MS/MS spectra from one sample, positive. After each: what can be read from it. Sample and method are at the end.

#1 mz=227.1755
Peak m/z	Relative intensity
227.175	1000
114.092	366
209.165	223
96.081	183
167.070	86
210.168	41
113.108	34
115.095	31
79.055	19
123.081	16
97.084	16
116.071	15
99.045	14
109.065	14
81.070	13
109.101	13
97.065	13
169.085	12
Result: Ion formula C12H23N2O2+; adduct and structure open. Estimated probability 0.99. Observed at 0.9 min.
Peak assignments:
79.055 C6H7+
96.081 C6H10N+
113.108 C6H13N2+
114.092 C6H12NO+
116.071 C5H10NO2+
123.081 C8H11O+
209.165 C12H21N2O+
227.175 C12H23N2O2+ (precursor)

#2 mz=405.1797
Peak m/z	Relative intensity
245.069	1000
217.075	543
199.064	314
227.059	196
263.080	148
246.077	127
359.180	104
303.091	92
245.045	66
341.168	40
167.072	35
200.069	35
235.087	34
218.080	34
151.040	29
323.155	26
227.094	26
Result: No confident match or formula. Observed at 1.0 min.

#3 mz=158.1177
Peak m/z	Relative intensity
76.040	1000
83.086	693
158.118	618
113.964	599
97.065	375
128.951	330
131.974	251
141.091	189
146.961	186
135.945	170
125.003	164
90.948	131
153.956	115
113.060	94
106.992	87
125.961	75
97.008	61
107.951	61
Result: C8H16NO2+; most likely C8H15NO2 as [M+H]+. No structure assigned. Estimated probability 0.96. Observed at 0.6 min.
Peak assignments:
76.040 C2H6NO2+
83.086 C6H11+
97.065 C6H9O+
113.060 C6H9O2+
141.091 C8H13O2+
158.118 C8H16NO2+ (precursor)

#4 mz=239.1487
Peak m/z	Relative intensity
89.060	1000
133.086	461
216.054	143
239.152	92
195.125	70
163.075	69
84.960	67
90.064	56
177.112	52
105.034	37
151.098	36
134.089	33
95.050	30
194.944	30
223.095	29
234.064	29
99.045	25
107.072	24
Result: Ion formula C10H23O6+; adduct and structure open. Possibly formed in the source. Estimated probability 0.99. Observed at 1.1 min.
Peak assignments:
89.060 C4H9O2+
133.086 C6H13O3+
177.112 C8H17O4+

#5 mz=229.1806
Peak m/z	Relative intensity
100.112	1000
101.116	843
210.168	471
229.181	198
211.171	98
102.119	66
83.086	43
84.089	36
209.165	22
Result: No confident match or formula. Observed at 1.2 min.

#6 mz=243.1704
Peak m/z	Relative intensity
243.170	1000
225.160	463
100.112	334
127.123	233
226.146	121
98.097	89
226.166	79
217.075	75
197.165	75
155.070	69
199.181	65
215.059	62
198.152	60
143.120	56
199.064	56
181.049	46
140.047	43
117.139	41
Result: C12H23N2O3+; most likely C12H22N2O3 as [M+H]+. No structure assigned. Estimated probability 0.89. Observed at 1.2 min.
Peak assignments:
98.097 C6H12N+
100.112 C6H14N+
117.139 C6H17N2+
127.123 C7H15N2+
155.070 C8H11O3+
197.165 C11H21N2O+
199.181 C11H23N2O+
225.160 C12H21N2O2+
243.170 C12H23N2O3+ (precursor)

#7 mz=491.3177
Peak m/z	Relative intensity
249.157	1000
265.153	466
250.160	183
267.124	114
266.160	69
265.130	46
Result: No annotation. Observed at 1.2 min.

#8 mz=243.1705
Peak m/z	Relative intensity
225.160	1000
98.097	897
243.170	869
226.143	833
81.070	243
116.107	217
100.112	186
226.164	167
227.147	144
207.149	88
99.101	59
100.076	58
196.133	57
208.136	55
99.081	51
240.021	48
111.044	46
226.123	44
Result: Ion formula C12H23N2O3+; adduct and structure open. Estimated probability 0.99. Observed at 0.5 min.
Peak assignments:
81.070 C6H9+
98.097 C6H12N+
99.081 C6H11O+
100.076 C5H10NO+
100.112 C6H14N+
111.044 C6H7O2+
116.107 C6H14NO+
196.133 C11H18NO2+
207.149 C12H19N2O+
225.160 C12H21N2O2+
226.143 C12H20NO3+
243.170 C12H23N2O3+ (precursor)

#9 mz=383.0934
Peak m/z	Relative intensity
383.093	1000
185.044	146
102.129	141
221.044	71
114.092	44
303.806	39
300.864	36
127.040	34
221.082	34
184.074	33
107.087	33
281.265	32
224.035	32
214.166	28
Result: Unassigned. Observed at 1.0 min.

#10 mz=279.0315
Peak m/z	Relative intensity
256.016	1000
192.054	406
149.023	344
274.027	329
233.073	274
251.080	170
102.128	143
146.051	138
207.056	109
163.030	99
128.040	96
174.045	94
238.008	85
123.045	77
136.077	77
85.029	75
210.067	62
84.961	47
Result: Unknown. Observed at 0.7 min.

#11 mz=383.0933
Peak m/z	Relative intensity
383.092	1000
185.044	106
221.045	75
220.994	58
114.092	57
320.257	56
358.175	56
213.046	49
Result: Unknown. Observed at 1.1 min.

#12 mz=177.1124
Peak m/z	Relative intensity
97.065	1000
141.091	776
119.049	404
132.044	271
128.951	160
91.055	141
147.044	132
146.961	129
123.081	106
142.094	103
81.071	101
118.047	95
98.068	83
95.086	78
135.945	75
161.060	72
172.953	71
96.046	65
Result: C8H17O4+; most likely C8H16O4 as [M+H]+. No structure assigned. Estimated probability 0.95. Observed at 0.8 min.
Peak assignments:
81.071 C6H9+
91.055 C7H7+
95.086 C7H11+
97.065 C6H9O+
123.081 C8H11O+
141.091 C8H13O2+
Candidates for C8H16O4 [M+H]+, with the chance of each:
CC(O)C1(O)CCC(O)OC1C (in silico): 0.18
2,3-Dihydropyrenophorolic acid, CC(O)CCC(O)CCC(=O)O: 0.04
other: 0.78

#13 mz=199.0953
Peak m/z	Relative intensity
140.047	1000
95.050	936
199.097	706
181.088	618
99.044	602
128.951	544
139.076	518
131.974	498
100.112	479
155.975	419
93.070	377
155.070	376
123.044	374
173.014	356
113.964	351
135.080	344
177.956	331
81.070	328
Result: Ion formula C10H15O4+; adduct and structure open. Estimated probability 0.92. Observed at 0.5 min.
Peak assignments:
81.070 C6H9+
93.070 C7H9+
95.050 C6H7O+
99.044 C5H7O2+
123.044 C7H7O2+
135.080 C9H11O+
139.076 C8H11O2+
140.047 C7H8O3+•
155.070 C8H11O3+
199.097 C10H15O4+ (precursor)

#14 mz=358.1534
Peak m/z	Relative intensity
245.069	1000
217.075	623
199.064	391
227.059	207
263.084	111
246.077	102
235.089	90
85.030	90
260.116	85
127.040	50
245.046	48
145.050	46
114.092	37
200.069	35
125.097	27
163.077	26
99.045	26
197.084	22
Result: Unknown. Observed at 1.0 min.

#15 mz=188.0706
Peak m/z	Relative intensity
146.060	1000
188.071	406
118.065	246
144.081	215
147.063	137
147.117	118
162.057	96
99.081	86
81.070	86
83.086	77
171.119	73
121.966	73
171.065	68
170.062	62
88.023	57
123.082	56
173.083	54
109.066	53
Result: Ion formula C11H10NO2+; adduct and structure open. Estimated probability 1.00. Observed at 1.2 min.
Peak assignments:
118.065 C8H8N+
144.081 C10H10N+
146.060 C9H8NO+
188.071 C11H10NO2+ (precursor)

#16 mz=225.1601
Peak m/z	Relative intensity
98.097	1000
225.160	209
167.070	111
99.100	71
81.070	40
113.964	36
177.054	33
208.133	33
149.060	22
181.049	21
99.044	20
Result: Ion formula C12H21N2O2+; adduct and structure open. Estimated probability 0.99. Observed at 0.6 min.
Peak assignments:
98.097 C6H12N+
225.160 C12H21N2O2+ (precursor)

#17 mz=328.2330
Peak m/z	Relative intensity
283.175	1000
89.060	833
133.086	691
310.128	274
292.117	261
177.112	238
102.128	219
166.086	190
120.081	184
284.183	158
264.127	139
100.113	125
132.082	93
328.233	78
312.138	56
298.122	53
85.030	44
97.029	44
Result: Ion formula C14H34NO7+; adduct and structure open. Likely class: Organooxygen compounds. Estimated probability 0.92. Observed at 0.6 min.
Peak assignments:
89.060 C4H9O2+
97.029 C5H5O2+
133.086 C6H13O3+
166.086 C9H12NO2+
177.112 C8H17O4+
283.175 C12H27O7+
328.233 C14H34NO7+ (precursor)

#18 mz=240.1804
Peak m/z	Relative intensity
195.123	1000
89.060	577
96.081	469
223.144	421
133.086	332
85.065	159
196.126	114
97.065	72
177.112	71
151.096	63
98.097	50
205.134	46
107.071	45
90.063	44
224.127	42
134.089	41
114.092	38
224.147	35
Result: Ion formula C10H26NO5+; adduct and structure open. Likely class: Organooxygen compounds. Estimated probability 0.99. Observed at 0.5 min.
Peak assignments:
85.065 C5H9O+
89.060 C4H9O2+
97.065 C6H9O+
107.071 C4H11O3+
151.096 C6H15O4+
177.112 C8H17O4+
195.123 C8H19O5+

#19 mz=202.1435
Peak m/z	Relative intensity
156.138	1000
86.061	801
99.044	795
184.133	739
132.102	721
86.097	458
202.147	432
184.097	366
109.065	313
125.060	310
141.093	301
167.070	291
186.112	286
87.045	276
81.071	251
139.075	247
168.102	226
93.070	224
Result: C10H20NO3+; most likely C10H19NO3 as [M+H]+. No structure assigned. Likely class: Carboxylic acids and derivatives. Estimated probability 0.93. Observed at 0.6 min.
Peak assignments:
81.071 C6H9+
86.061 C4H8NO+
86.097 C5H12N+
87.045 C4H7O2+
93.070 C7H9+
99.044 C5H7O2+
109.065 C7H9O+
125.060 C7H9O2+
132.102 C6H14NO2+
139.075 C8H11O2+
156.138 C9H18NO+
168.102 C9H14NO2+
184.133 C10H18NO2+
186.112 C9H16NO3+

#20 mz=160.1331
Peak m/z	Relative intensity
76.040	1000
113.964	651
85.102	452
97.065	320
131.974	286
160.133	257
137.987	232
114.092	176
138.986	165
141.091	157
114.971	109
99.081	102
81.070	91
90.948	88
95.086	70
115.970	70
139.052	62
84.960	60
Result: Ion formula C8H18NO2+; adduct and structure open. Likely class: Carboxylic acids and derivatives. Estimated probability 1.00. Observed at 1.1 min.
Peak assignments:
76.040 C2H6NO2+
81.070 C6H9+
85.102 C6H13+
95.086 C7H11+
97.065 C6H9O+
99.081 C6H11O+
114.092 C6H12NO+
160.133 C8H18NO2+ (precursor)

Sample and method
Source given for the study: Bike
Instrument: Q Exactive
Preparation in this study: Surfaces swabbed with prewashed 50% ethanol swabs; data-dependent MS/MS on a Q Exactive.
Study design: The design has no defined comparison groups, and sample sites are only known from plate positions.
Extract: 50% ethanol swab
Setting: bike and helmet surfaces
Material: swab of bike, helmet or lock surface
Study: Wide MS Course Human Habitat Group 1
Repository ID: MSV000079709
